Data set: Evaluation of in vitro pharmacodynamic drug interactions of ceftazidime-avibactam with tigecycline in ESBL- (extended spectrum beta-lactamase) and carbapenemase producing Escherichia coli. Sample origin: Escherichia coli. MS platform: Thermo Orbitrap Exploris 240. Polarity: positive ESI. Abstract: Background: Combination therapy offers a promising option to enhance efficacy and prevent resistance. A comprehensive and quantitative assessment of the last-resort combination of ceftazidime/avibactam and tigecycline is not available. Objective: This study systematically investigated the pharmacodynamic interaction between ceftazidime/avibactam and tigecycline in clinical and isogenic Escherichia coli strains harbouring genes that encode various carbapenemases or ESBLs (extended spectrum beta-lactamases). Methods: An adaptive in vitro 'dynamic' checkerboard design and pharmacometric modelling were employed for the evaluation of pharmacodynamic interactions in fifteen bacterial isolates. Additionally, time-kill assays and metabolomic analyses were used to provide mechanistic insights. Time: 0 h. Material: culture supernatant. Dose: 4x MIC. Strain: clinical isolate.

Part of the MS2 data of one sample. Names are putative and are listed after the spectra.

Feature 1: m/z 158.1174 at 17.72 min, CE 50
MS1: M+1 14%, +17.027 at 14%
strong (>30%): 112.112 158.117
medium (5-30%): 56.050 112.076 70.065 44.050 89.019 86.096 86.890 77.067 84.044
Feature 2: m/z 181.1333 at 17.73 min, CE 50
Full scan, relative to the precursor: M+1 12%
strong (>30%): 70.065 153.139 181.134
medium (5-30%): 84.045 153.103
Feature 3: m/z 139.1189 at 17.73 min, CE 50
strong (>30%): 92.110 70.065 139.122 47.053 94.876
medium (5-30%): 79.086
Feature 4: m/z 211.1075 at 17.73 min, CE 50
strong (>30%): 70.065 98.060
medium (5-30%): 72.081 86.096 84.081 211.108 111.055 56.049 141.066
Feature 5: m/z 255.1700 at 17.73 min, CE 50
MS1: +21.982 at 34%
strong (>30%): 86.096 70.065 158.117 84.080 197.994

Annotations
1 (158.1174): The ion is C8H16NO2+. Estimated probability 1.00.
Assigned peaks: 44.050 = C2H6N+; 56.050 = C3H6N+; 70.065 = C4H8N+ (loss of C4H8O2); 84.044 = C4H6NO+ (loss of C4H10O); 86.096 = C5H12N+ (loss of C3H4O2); 112.076 = C6H10NO+ (loss of C2H6O); 112.112 = C7H14N+ (loss of CH2O2); 158.117 = C8H16NO2+ (precursor)
2 (181.1333): The ion is C10H17N2O+.
Assigned peaks: 70.065 = C4H8N+; 84.045 = C4H6NO+ (loss of C6H11N); 153.103 = C8H13N2O+ (loss of C2H4); 153.139 = C9H17N2+ (loss of CO); 181.134 = C10H17N2O+ (precursor)
3 (139.1189): No annotation.
4 (211.1075): The ion is C10H15N2O3+. Estimated probability 1.00.
Assigned peaks: 56.049 = C3H6N+; 70.065 = C4H8N+; 72.081 = C4H10N+; 84.081 = C5H10N+; 86.096 = C5H12N+; 98.060 = C5H8NO+; 111.055 = C5H7N2O+; 141.066 = C6H9N2O2+ (loss of C4H6O); 211.108 = C10H15N2O3+ (precursor)
5 (255.1700): Ion C13H23N2O3+, likely [M+H]+ of C13H22N2O3; structure open.
Possible structures for C13H22N2O3 [M+H]+ (probability): 0.15 ethyl 3-methyl-2-(pyrrolidine-2-carbonylamino)pent-4-enoate, C=CC(C)C(NC(=O)C1CCCN1)C(=O)OCC; 0.85 not listed
Assigned peaks: 70.065 = C4H8N+; 84.080 = C5H10N+; 86.096 = C5H12N+; 158.117 = C8H16NO2+ (loss of C5H7NO)
